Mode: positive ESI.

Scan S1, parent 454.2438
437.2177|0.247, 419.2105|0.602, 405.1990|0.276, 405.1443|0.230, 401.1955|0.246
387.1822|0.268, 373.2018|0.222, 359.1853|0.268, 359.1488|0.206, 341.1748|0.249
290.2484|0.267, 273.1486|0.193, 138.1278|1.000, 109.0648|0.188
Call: Composition C23H36NO8+; not identified further. Likely class: Prenol lipids. (p = 1.00). RT = 472 s.
Annotated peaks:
- 109.0648 = C7H9O+
- 273.1486 = C17H21O3+
- 290.2484 = C19H32NO+
- 341.1748 = C21H25O4+
- 359.1488 = C20H23O6+ (C3H13NO2 lost)
- 359.1853 = C21H27O5+ (C2H9NO3 lost)
- 373.2018 = C22H29O5+ (CH7NO3 lost)
- 401.1955 = C23H29O6+ (2 H2O + NH3 lost)
- 437.2177 = C23H33O8+ (NH3 lost)

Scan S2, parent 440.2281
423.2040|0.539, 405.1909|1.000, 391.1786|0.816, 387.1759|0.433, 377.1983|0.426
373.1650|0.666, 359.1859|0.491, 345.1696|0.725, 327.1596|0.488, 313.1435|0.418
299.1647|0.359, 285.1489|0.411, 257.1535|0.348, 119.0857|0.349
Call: Composition C22H34NO8+; not identified further. (p = 1.00). RT = 473 s.
Annotated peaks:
- 119.0857 = C9H11+
- 257.1535 = C17H21O2+
- 299.1647 = C19H23O3+
- 313.1435 = C19H21O4+
- 327.1596 = C20H23O4+
- 345.1696 = C20H25O5+ (C2H9NO3 lost)
- 359.1859 = C21H27O5+ (CH7NO3 lost)
- 373.1650 = C21H25O6+ (CH9NO2 lost)
- 405.1909 = C22H29O7+ (H2O + NH3 lost)

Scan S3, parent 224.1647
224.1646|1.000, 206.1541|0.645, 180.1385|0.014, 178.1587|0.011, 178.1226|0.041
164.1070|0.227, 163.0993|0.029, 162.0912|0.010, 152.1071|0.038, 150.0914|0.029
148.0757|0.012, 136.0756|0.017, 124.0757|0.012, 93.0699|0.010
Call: C13H22NO2+; most likely C13H21NO2 as [M+H]+. No structure assigned. (p = 0.86). RT = 473 s.
Annotated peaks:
- 150.0914 = C9H12NO+ (C4H10O lost)
- 152.1071 = C9H14NO+ (C4H8O lost)
- 164.1070 = C10H14NO+ (C3H8O lost)
- 178.1226 = C11H16NO+ (C2H6O lost)
- 206.1541 = C13H20NO+ (H2O lost)
- 224.1646 = C13H22NO2+ precursor

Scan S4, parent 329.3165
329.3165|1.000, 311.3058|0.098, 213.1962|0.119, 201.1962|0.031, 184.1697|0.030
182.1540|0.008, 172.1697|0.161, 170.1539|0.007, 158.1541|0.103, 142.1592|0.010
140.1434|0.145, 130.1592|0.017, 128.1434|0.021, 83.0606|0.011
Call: C19H41N2O2+; most likely C19H40N2O2 as [M+H]+. No structure assigned. Likely class: Carboxylic acids and derivatives. (p = 0.97). RT = 473 s.
Chance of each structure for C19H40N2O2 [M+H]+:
- 0.11 CCCCCCCCNC(=O)CCNCCC(O)CCCCC (in silico)
- 0.89 something else
Annotated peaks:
- 83.0606 = C4H7N2+
- 128.1434 = C8H18N+
- 130.1592 = C8H20N+
- 140.1434 = C9H18N+
- 142.1592 = C9H20N+
- 158.1541 = C9H20NO+
- 170.1539 = C10H20NO+
- 172.1697 = C10H22NO+
- 184.1697 = C11H22NO+
- 201.1962 = C11H25N2O+
- 213.1962 = C12H25N2O+
- 311.3058 = C19H39N2O+ (H2O lost)
- 329.3165 = C19H41N2O2+ precursor

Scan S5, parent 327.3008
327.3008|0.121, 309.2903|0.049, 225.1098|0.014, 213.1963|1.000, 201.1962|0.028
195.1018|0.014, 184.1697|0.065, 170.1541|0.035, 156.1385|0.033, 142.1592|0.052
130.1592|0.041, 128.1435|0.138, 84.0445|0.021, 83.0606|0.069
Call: C19H39N2O2+; most likely C19H38N2O2 as [M+H]+. No structure assigned. (p = 0.88). RT = 474 s.
Annotated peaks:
- 83.0606 = C4H7N2+
- 128.1435 = C8H18N+
- 130.1592 = C8H20N+
- 142.1592 = C9H20N+
- 184.1697 = C11H22NO+
- 213.1963 = C12H25N2O+
- 309.2903 = C19H37N2O+ (H2O lost)
- 327.3008 = C19H39N2O2+ precursor

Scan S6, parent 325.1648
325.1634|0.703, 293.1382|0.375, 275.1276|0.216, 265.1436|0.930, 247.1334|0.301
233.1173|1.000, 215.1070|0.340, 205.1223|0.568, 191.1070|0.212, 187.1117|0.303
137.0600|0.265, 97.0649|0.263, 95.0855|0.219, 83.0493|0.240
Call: C17H25O6+; most likely C17H24O6 as [M+H]+. No structure assigned. (p = 0.86). RT = 476 s.
Annotated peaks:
- 83.0493 = C5H7O+
- 95.0855 = C7H11+
- 97.0649 = C6H9O+
- 137.0600 = C8H9O2+
- 187.1117 = C13H15O+
- 191.1070 = C12H15O2+
- 205.1223 = C13H17O2+
- 215.1070 = C14H15O2+
- 233.1173 = C14H17O3+ (C3H8O3 lost)
- 247.1334 = C15H19O3+ (C2H6O3 lost)
- 265.1436 = C15H21O4+ (C2H4O2 lost)
- 275.1276 = C16H19O4+ (CH6O2 lost)
- 293.1382 = C16H21O5+ (CH4O lost)
- 325.1634 = C17H25O6+ precursor

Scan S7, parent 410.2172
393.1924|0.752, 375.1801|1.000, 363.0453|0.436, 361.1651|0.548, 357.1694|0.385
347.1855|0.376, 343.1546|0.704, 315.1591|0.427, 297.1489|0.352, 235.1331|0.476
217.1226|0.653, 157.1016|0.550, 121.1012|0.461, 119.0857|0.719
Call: C21H32NO7+; most likely C21H28O7 as [M+NH4]+. No structure assigned. (p = 0.99). RT = 478 s.
Annotated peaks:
- 119.0857 = C9H11+
- 121.1012 = C9H13+
- 157.1016 = C12H13+
- 217.1226 = C14H17O2+
- 235.1331 = C14H19O3+
- 297.1489 = C19H21O3+
- 315.1591 = C19H23O4+ (C2H9NO3 lost)
- 343.1546 = C20H23O5+ (CH9NO2 lost)
- 347.1855 = C20H27O5+ (CH5NO2 lost)
- 357.1694 = C21H25O5+ (2 H2O + NH3 lost)
- 361.1651 = C20H25O6+ (CH7NO lost)
- 375.1801 = C21H27O6+ (H2O + NH3 lost)

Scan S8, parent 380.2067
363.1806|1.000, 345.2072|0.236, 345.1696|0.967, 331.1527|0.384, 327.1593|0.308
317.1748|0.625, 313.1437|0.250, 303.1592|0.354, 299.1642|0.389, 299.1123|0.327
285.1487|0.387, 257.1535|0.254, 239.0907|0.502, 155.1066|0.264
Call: C20H30NO6+; most likely C20H26O6 as [M+NH4]+. No structure assigned. (p = 0.94). RT = 478 s.
Annotated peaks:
- 155.1066 = C9H15O2+
- 239.0907 = C12H15O5+
- 257.1535 = C17H21O2+
- 285.1487 = C18H21O3+ (C2H9NO3 lost)
- 299.1642 = C19H23O3+ (CH7NO3 lost)
- 303.1592 = C18H23O4+ (C2H7NO2 lost)
- 313.1437 = C19H21O4+ (CH9NO2 lost)
- 317.1748 = C19H25O4+ (CH5NO2 lost)
- 327.1593 = C20H23O4+ (2 H2O + NH3 lost)
- 345.1696 = C20H25O5+ (H2O + NH3 lost)
- 363.1806 = C20H27O6+ (NH3 lost)

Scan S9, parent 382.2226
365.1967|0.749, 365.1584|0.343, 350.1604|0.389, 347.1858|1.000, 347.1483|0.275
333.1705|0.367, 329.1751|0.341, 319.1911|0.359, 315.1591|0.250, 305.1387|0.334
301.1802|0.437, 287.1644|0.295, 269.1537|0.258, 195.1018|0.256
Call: C20H32NO6+; most likely C20H28O6 as [M+NH4]+. No structure assigned. (p = 0.99). RT = 479 s.
Chance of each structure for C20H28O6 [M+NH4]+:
- 0.19 Penioxalicin, C=C1CC2OC(=O)C(C)C2C(C)(CC(=O)O)C1CCC(C)=C(C)C(=O)O
- 0.81 something else
Annotated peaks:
- 195.1018 = C11H15O3+
- 269.1537 = C18H21O2+
- 287.1644 = C18H23O3+ (C2H9NO3 lost)
- 301.1802 = C19H25O3+ (CH7NO3 lost)
- 305.1387 = C17H21O5+ (C3H11NO lost)
- 315.1591 = C19H23O4+ (CH9NO2 lost)
- 319.1911 = C19H27O4+ (CH5NO2 lost)
- 329.1751 = C20H25O4+ (2 H2O + NH3 lost)
- 333.1705 = C19H25O5+ (CH7NO lost)
- 347.1858 = C20H27O5+ (H2O + NH3 lost)
- 365.1967 = C20H29O6+ (NH3 lost)

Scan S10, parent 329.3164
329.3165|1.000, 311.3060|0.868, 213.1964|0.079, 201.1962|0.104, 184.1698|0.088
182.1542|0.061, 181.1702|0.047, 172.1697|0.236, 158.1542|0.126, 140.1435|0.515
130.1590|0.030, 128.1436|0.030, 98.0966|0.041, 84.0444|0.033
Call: C19H41N2O2+; most likely C19H40N2O2 as [M+H]+. No structure assigned. Likely class: Carboxylic acids and derivatives. (p = 0.92). RT = 480 s.
Chance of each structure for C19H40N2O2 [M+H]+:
- 0.11 CCCCCCCCNC(=O)CCNCCC(O)CCCCC (in silico)
- 0.89 something else
Annotated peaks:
- 98.0966 = C6H12N+
- 140.1435 = C9H18N+
- 158.1542 = C9H20NO+
- 172.1697 = C10H22NO+
- 184.1698 = C11H22NO+
- 201.1962 = C11H25N2O+
- 213.1964 = C12H25N2O+
- 311.3060 = C19H39N2O+ (H2O lost)
- 329.3165 = C19H41N2O2+ precursor

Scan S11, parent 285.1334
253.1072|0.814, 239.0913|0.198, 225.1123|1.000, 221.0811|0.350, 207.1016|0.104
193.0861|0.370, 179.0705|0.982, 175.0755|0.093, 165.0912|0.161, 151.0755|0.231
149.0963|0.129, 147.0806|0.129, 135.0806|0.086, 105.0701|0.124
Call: C14H21O6+; most likely C14H20O6 as [M+H]+. No structure assigned. (p = 0.99). RT = 481 s.
Annotated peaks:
- 105.0701 = C8H9+
- 135.0806 = C9H11O+
- 147.0806 = C10H11O+
- 149.0963 = C10H13O+
- 151.0755 = C9H11O2+
- 165.0912 = C10H13O2+
- 175.0755 = C11H11O2+
- 179.0705 = C10H11O3+
- 193.0861 = C11H13O3+ (C3H8O3 lost)
- 207.1016 = C12H15O3+ (C2H6O3 lost)
- 221.0811 = C12H13O4+ (C2H8O2 lost)
- 225.1123 = C12H17O4+ (C2H4O2 lost)
- 239.0913 = C12H15O5+ (C2H6O lost)
- 253.1072 = C13H17O5+ (CH4O lost)

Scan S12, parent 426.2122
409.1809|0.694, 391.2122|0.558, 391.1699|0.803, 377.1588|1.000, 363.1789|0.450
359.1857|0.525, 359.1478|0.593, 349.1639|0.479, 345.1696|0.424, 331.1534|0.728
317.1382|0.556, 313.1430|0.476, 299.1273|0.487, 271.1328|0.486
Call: C21H32NO8+; most likely C21H28O8 as [M+NH4]+. No structure assigned. (p = 0.94). RT = 484 s.
Annotated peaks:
- 299.1273 = C18H19O4+
- 313.1430 = C19H21O4+
- 317.1382 = C18H21O5+
- 331.1534 = C19H23O5+ (C2H9NO3 lost)
- 345.1696 = C20H25O5+ (CH7NO3 lost)
- 349.1639 = C19H25O6+ (C2H7NO2 lost)
- 377.1588 = C20H25O7+ (CH7NO lost)

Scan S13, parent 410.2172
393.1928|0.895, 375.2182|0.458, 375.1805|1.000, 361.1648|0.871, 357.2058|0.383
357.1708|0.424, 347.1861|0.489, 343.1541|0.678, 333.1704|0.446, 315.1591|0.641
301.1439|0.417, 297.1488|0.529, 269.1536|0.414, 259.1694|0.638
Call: C21H32NO7+; most likely C21H28O7 as [M+NH4]+. No structure assigned. (p = 0.94). RT = 484 s.
Annotated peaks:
- 259.1694 = C17H23O2+
- 269.1536 = C18H21O2+
- 297.1488 = C19H21O3+
- 301.1439 = C18H21O4+
- 315.1591 = C19H23O4+ (C2H9NO3 lost)
- 333.1704 = C19H25O5+ (C2H7NO2 lost)
- 343.1541 = C20H23O5+ (CH9NO2 lost)
- 347.1861 = C20H27O5+ (CH5NO2 lost)
- 357.1708 = C21H25O5+ (2 H2O + NH3 lost)
- 361.1648 = C20H25O6+ (CH7NO lost)
- 375.1805 = C21H27O6+ (H2O + NH3 lost)

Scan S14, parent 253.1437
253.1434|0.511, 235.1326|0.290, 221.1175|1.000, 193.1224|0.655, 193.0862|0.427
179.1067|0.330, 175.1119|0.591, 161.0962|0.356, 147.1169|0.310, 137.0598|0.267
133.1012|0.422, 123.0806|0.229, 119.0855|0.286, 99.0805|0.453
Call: Composition C14H21O4+; not identified further. (p = 1.00). RT = 487 s.
Annotated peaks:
- 99.0805 = C6H11O+
- 119.0855 = C9H11+
- 123.0806 = C8H11O+
- 133.1012 = C10H13+
- 137.0598 = C8H9O2+
- 147.1169 = C11H15+
- 161.0962 = C11H13O+ (C3H8O3 lost)
- 175.1119 = C12H15O+ (C2H6O3 lost)
- 179.1067 = C11H15O2+ (C3H6O2 lost)
- 193.0862 = C11H13O3+ (C3H8O lost)
- 193.1224 = C12H17O2+ (C2H4O2 lost)
- 221.1175 = C13H17O3+ (CH4O lost)
- 235.1326 = C14H19O3+ (H2O lost)
- 253.1434 = C14H21O4+ precursor

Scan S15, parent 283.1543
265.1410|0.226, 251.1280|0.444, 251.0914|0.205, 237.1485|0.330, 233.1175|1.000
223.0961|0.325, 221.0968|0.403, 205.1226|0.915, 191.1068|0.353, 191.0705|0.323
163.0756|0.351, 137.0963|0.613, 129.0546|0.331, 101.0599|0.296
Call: C15H23O5+; most likely C15H22O5 as [M+H]+. No structure assigned. (p = 0.83). RT = 487 s.
Annotated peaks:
- 101.0599 = C5H9O2+
- 129.0546 = C6H9O3+
- 137.0963 = C9H13O+
- 163.0756 = C10H11O2+
- 191.1068 = C12H15O2+ (C3H8O3 lost)
- 205.1226 = C13H17O2+ (C2H6O3 lost)
- 223.0961 = C12H15O4+ (C3H8O lost)
- 233.1175 = C14H17O3+ (CH6O2 lost)
- 237.1485 = C14H21O3+ (CH2O2 lost)
- 251.1280 = C14H19O4+ (CH4O lost)

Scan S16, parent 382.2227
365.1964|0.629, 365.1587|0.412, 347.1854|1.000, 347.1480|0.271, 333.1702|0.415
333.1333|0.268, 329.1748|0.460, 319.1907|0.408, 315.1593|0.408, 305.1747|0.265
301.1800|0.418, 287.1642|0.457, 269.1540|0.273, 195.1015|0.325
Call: C20H32NO6+; most likely C20H28O6 as [M+NH4]+. No structure assigned. (p = 0.97). RT = 489 s.
Annotated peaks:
- 195.1015 = C11H15O3+
- 269.1540 = C18H21O2+
- 287.1642 = C18H23O3+ (C2H9NO3 lost)
- 301.1800 = C19H25O3+ (CH7NO3 lost)
- 305.1747 = C18H25O4+ (C2H7NO2 lost)
- 315.1593 = C19H23O4+ (CH9NO2 lost)
- 319.1907 = C19H27O4+ (CH5NO2 lost)
- 329.1748 = C20H25O4+ (2 H2O + NH3 lost)
- 333.1702 = C19H25O5+ (CH7NO lost)
- 347.1854 = C20H27O5+ (H2O + NH3 lost)
- 365.1964 = C20H29O6+ (NH3 lost)

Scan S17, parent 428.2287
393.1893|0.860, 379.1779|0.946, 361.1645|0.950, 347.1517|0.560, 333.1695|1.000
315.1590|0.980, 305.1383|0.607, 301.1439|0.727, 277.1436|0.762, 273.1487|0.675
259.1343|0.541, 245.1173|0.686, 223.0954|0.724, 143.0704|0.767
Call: C21H34NO8+; most likely C21H30O8 as [M+NH4]+. No structure assigned. (p = 0.95). RT = 491 s.
Annotated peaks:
- 143.0704 = C7H11O3+
- 277.1436 = C16H21O4+
- 301.1439 = C18H21O4+
- 315.1590 = C19H23O4+
- 333.1695 = C19H25O5+ (C2H9NO3 lost)
- 361.1645 = C20H25O6+ (CH9NO2 lost)

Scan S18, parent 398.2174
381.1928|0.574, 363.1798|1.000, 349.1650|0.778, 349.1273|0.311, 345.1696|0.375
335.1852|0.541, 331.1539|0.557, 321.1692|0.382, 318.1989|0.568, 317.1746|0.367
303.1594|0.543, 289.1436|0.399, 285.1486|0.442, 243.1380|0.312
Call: C20H32NO7+; most likely C20H28O7 as [M+NH4]+. No structure assigned. (p = 0.95). RT = 492 s.
Annotated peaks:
- 285.1486 = C18H21O3+
- 289.1436 = C17H21O4+
- 303.1594 = C18H23O4+ (C2H9NO3 lost)
- 317.1746 = C19H25O4+ (CH7NO3 lost)
- 321.1692 = C18H25O5+ (C2H7NO2 lost)
- 331.1539 = C19H23O5+ (CH9NO2 lost)
- 335.1852 = C19H27O5+ (CH5NO2 lost)
- 345.1696 = C20H25O5+ (2 H2O + NH3 lost)
- 349.1650 = C19H25O6+ (CH7NO lost)
- 363.1798 = C20H27O6+ (H2O + NH3 lost)

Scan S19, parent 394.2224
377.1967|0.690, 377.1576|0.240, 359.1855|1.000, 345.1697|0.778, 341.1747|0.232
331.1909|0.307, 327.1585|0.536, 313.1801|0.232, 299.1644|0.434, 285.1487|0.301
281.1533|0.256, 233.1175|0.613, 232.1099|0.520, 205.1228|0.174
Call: C21H32NO6+; most likely C21H28O6 as [M+NH4]+. No structure assigned. (p = 0.97). RT = 493 s.
Annotated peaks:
- 205.1228 = C13H17O2+
- 232.1099 = C14H16O3+•
- 233.1175 = C14H17O3+
- 281.1533 = C19H21O2+
- 285.1487 = C18H21O3+
- 299.1644 = C19H23O3+ (C2H9NO3 lost)
- 313.1801 = C20H25O3+ (CH7NO3 lost)
- 327.1585 = C20H23O4+ (CH9NO2 lost)
- 331.1909 = C20H27O4+ (CH5NO2 lost)
- 341.1747 = C21H25O4+ (2 H2O + NH3 lost)
- 345.1697 = C20H25O5+ (CH7NO lost)
- 359.1855 = C21H27O5+ (H2O + NH3 lost)
- 377.1967 = C21H29O6+ (NH3 lost)

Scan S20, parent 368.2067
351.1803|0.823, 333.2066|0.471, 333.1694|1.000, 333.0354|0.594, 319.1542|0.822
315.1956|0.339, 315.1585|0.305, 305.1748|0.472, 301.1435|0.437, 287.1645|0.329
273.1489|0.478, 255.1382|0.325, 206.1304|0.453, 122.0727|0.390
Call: C19H30NO6+; most likely C19H26O6 as [M+NH4]+. No structure assigned. (p = 0.99). RT = 495 s.
Annotated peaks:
- 122.0727 = C8H10O+•
- 206.1304 = C13H18O2+•
- 255.1382 = C17H19O2+
- 273.1489 = C17H21O3+ (C2H9NO3 lost)
- 287.1645 = C18H23O3+ (CH7NO3 lost)
- 301.1435 = C18H21O4+ (CH9NO2 lost)
- 305.1748 = C18H25O4+ (CH5NO2 lost)
- 315.1585 = C19H23O4+ (2 H2O + NH3 lost)
- 319.1542 = C18H23O5+ (CH7NO lost)
- 333.1694 = C19H25O5+ (H2O + NH3 lost)
- 351.1803 = C19H27O6+ (NH3 lost)

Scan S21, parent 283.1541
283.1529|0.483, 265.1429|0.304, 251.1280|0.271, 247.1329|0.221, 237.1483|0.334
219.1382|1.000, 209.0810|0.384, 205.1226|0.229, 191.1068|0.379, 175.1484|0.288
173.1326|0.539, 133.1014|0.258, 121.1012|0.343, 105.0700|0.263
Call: Composition C15H23O5+; not identified further. (p = 1.00). RT = 497 s.
Annotated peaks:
- 105.0700 = C8H9+
- 121.1012 = C9H13+
- 133.1014 = C10H13+
- 173.1326 = C13H17+
- 175.1484 = C13H19+
- 191.1068 = C12H15O2+ (C3H8O3 lost)
- 205.1226 = C13H17O2+ (C2H6O3 lost)
- 209.0810 = C11H13O4+ (C4H10O lost)
- 219.1382 = C14H19O2+ (CH2O2 + H2O lost)
- 237.1483 = C14H21O3+ (CH2O2 lost)
- 247.1329 = C15H19O3+ (2 H2O lost)
- 251.1280 = C14H19O4+ (CH4O lost)
- 265.1429 = C15H21O4+ (H2O lost)
- 283.1529 = C15H23O5+ precursor

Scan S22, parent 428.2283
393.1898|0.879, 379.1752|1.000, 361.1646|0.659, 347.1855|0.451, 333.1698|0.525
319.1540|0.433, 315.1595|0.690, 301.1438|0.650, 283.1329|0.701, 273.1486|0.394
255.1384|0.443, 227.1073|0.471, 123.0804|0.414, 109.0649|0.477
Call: C21H34NO8+; most likely C21H30O8 as [M+NH4]+. No structure assigned. (p = 0.96). RT = 497 s.
Annotated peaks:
- 109.0649 = C7H9O+
- 123.0804 = C8H11O+
- 227.1073 = C15H15O2+
- 283.1329 = C18H19O3+
- 301.1438 = C18H21O4+
- 315.1595 = C19H23O4+
- 319.1540 = C18H23O5+
- 333.1698 = C19H25O5+ (C2H9NO3 lost)
- 347.1855 = C20H27O5+ (CH7NO3 lost)
- 361.1646 = C20H25O6+ (CH9NO2 lost)
- 379.1752 = C20H27O7+ (CH7NO lost)

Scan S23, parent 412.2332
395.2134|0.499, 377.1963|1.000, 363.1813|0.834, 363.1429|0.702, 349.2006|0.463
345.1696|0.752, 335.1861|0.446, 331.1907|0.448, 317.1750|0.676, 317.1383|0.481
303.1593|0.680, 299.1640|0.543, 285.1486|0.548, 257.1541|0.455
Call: C21H34NO7+; most likely C21H30O7 as [M+NH4]+. No structure assigned. (p = 0.94). RT = 497 s.
Annotated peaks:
- 285.1486 = C18H21O3+
- 299.1640 = C19H23O3+
- 303.1593 = C18H23O4+
- 317.1383 = C18H21O5+ (C3H13NO2 lost)
- 317.1750 = C19H25O4+ (C2H9NO3 lost)
- 331.1907 = C20H27O4+ (CH7NO3 lost)
- 335.1861 = C19H27O5+ (C2H7NO2 lost)
- 345.1696 = C20H25O5+ (CH9NO2 lost)
- 349.2006 = C20H29O5+ (CH5NO2 lost)
- 363.1813 = C20H27O6+ (CH7NO lost)
- 377.1963 = C21H29O6+ (H2O + NH3 lost)

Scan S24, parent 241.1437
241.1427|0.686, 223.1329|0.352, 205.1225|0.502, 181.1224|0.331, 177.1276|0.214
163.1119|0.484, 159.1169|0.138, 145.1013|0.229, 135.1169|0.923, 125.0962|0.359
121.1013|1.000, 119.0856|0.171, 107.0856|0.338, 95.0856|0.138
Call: C13H21O4+; most likely C13H20O4 as [M+H]+. No structure assigned. (p = 0.96). RT = 497 s.
Annotated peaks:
- 95.0856 = C7H11+
- 107.0856 = C8H11+
- 119.0856 = C9H11+
- 121.1013 = C9H13+
- 125.0962 = C8H13O+
- 135.1169 = C10H15+
- 145.1013 = C11H13+ (C2H8O4 lost)
- 159.1169 = C12H15+ (CH6O4 lost)
- 163.1119 = C11H15O+ (C2H6O3 lost)
- 177.1276 = C12H17O+ (CH2O2 + H2O lost)
- 181.1224 = C11H17O2+ (C2H4O2 lost)
- 205.1225 = C13H17O2+ (2 H2O lost)
- 223.1329 = C13H19O3+ (H2O lost)
- 241.1427 = C13H21O4+ precursor

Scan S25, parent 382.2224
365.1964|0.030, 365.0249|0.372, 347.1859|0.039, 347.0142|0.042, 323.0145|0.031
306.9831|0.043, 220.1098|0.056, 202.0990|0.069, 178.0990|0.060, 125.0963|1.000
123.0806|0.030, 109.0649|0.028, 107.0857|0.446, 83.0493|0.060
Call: C20H32NO6+; most likely C20H28O6 as [M+NH4]+. No structure assigned. (p = 0.99). RT = 499 s.
Annotated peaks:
- 83.0493 = C5H7O+
- 107.0857 = C8H11+
- 125.0963 = C8H13O+

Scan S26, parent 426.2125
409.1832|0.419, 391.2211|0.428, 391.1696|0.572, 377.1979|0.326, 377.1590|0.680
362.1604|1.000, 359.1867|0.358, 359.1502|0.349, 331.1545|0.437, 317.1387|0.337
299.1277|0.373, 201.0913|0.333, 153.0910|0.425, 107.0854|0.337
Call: Composition C21H32NO8+; not identified further. (p = 1.00). RT = 502 s.
Annotated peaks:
- 107.0854 = C8H11+
- 153.0910 = C9H13O2+
- 201.0913 = C13H13O2+
- 299.1277 = C18H19O4+
- 317.1387 = C18H21O5+
- 331.1545 = C19H23O5+ (C2H9NO3 lost)
- 359.1502 = C20H23O6+ (CH9NO2 lost)
- 362.1604 = C19H24NO6+ (C2H8O2 lost)
- 377.1590 = C20H25O7+ (CH7NO lost)

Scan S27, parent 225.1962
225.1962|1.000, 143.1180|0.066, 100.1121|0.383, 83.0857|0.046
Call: [M+H]+ of C13H24N2O: Dicyclohexylurea, O=C(NC1CCCCC1)NC1CCCCC1. Likely class: Organic carbonic acids and derivatives. (p = 0.98). RT = 504 s.
Chance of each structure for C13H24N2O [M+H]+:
- 0.98 Dicyclohexylurea, O=C(NC1CCCCC1)NC1CCCCC1
- 0.02 something else
Annotated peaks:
- 83.0857 = C6H11+ from *C1CCCCC1
- 100.1121 = C6H14N+ from *NC1CCCCC1
- 143.1180 = C7H15N2O+ from *NC(=O)NC1CCCCC1
- 225.1962 = C13H25N2O+ precursor

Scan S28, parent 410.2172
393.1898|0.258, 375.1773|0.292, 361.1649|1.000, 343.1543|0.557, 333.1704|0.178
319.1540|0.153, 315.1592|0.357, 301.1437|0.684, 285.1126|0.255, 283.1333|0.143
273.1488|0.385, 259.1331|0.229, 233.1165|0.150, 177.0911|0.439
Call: C21H32NO7+; most likely C21H28O7 as [M+NH4]+. No structure assigned. (p = 0.99). RT = 506 s.
Annotated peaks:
- 177.0911 = C11H13O2+
- 233.1165 = C14H17O3+
- 259.1331 = C16H19O3+
- 273.1488 = C17H21O3+
- 283.1333 = C18H19O3+
- 301.1437 = C18H21O4+
- 315.1592 = C19H23O4+ (C2H9NO3 lost)
- 319.1540 = C18H23O5+ (C3H9NO2 lost)
- 333.1704 = C19H25O5+ (C2H7NO2 lost)
- 343.1543 = C20H23O5+ (CH9NO2 lost)
- 361.1649 = C20H25O6+ (CH7NO lost)

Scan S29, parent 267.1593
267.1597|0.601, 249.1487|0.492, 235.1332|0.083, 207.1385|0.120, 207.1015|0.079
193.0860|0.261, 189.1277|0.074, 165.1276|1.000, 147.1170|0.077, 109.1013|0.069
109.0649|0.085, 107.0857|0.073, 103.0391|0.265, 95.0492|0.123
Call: Composition C15H23O4+; not identified further. (p = 1.00). RT = 507 s.
Annotated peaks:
- 95.0492 = C6H7O+
- 103.0391 = C4H7O3+
- 107.0857 = C8H11+
- 109.0649 = C7H9O+
- 109.1013 = C8H13+
- 147.1170 = C11H15+
- 165.1276 = C11H17O+
- 189.1277 = C13H17O+ (C2H6O3 lost)
- 193.0860 = C11H13O3+ (C4H10O lost)
- 207.1015 = C12H15O3+ (C3H8O lost)
- 207.1385 = C13H19O2+ (C2H4O2 lost)
- 235.1332 = C14H19O3+ (CH4O lost)
- 249.1487 = C15H21O3+ (H2O lost)
- 267.1597 = C15H23O4+ precursor

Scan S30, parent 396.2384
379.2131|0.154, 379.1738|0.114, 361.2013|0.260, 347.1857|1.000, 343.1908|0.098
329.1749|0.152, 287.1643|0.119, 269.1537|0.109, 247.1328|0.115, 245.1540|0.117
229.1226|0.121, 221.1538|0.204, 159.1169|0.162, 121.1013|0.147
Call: C21H34NO6+; most likely C21H30O6 as [M+NH4]+. No structure assigned. (p = 0.97). RT = 508 s.
Annotated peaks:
- 121.1013 = C9H13+
- 159.1169 = C12H15+
- 221.1538 = C14H21O2+
- 245.1540 = C16H21O2+
- 247.1328 = C15H19O3+
- 269.1537 = C18H21O2+
- 287.1643 = C18H23O3+
- 329.1749 = C20H25O4+ (CH9NO2 lost)
- 343.1908 = C21H27O4+ (2 H2O + NH3 lost)
- 347.1857 = C20H27O5+ (CH7NO lost)
- 361.2013 = C21H29O5+ (H2O + NH3 lost)

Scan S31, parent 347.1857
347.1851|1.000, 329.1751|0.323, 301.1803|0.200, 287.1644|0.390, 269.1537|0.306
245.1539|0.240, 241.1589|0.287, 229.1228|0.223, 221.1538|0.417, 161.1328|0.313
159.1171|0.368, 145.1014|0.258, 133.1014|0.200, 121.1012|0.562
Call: Composition C20H27O5+; not identified further. (p = 1.00). RT = 509 s.
Annotated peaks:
- 121.1012 = C9H13+
- 133.1014 = C10H13+
- 145.1014 = C11H13+
- 159.1171 = C12H15+
- 161.1328 = C12H17+
- 221.1538 = C14H21O2+
- 229.1228 = C15H17O2+
- 241.1589 = C17H21O+
- 245.1539 = C16H21O2+
- 269.1537 = C18H21O2+ (C2H6O3 lost)
- 287.1644 = C18H23O3+ (C2H4O2 lost)
- 301.1803 = C19H25O3+ (CH2O2 lost)
- 329.1751 = C20H25O4+ (H2O lost)
- 347.1851 = C20H27O5+ precursor

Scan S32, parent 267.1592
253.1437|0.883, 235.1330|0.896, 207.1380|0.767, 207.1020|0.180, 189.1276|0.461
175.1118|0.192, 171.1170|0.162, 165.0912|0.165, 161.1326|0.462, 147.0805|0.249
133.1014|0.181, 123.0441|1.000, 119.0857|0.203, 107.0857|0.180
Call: Composition C15H23O4+; not identified further. (p = 1.00). RT = 513 s.
Annotated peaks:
- 107.0857 = C8H11+
- 119.0857 = C9H11+
- 123.0441 = C7H7O2+
- 133.1014 = C10H13+
- 147.0805 = C10H11O+
- 161.1326 = C12H17+
- 165.0912 = C10H13O2+
- 171.1170 = C13H15+ (C2H8O4 lost)
- 175.1118 = C12H15O+ (C3H8O3 lost)
- 189.1276 = C13H17O+ (C2H6O3 lost)
- 207.1020 = C12H15O3+ (C3H8O lost)
- 207.1380 = C13H19O2+ (C2H4O2 lost)
- 235.1330 = C14H19O3+ (CH4O lost)
- 253.1437 = C14H21O4+ (CH2 lost)

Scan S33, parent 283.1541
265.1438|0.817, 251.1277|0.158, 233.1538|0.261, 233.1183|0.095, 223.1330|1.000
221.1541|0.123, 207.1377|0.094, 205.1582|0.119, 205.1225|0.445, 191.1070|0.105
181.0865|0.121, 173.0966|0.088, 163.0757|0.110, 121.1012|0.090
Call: C15H23O5+; most likely C15H22O5 as [M+H]+. No structure assigned. (p = 0.90). RT = 520 s.
Chance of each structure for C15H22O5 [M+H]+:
- 0.04 COC(=O)CC12C=CC3(OO1)C(C)(C)CCCC3(C)O2
- 0.04 artemisinin, CC1CCC2C(C)C(=O)OC3OC4(C)CCC1C32OO4
- 0.03 CCCCC1=CCC(CCC(=O)OC)(C(=O)OC)C1=O
- 0.03 3,4-dimethyl-5-carboxyethyl-2-furanhexanoic acid, Cc1c(CCCCCC(=O)O)oc(CCC(=O)O)c1C
- 0.86 something else
Annotated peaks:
- 121.1012 = C9H13+
- 163.0757 = C10H11O2+
- 173.0966 = C12H13O+
- 181.0865 = C10H13O3+
- 191.1070 = C12H15O2+ (C3H8O3 lost)
- 205.1225 = C13H17O2+ (C2H6O3 lost)
- 205.1582 = C14H21O+ (CH2O4 lost)
- 207.1377 = C13H19O2+ (C2H4O3 lost)
- 221.1541 = C14H21O2+ (CH2O3 lost)
- 223.1330 = C13H19O3+ (C2H4O2 lost)
- 233.1183 = C14H17O3+ (CH6O2 lost)
- 251.1277 = C14H19O4+ (CH4O lost)
- 265.1438 = C15H21O4+ (H2O lost)

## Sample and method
Source given for the study: Ocean Environmental Samples
Mass spectrometer: Q Exactive
Method: Q Exactive LC-MS
Project: 220420 PlumesBlooms EnvMetabOrbi
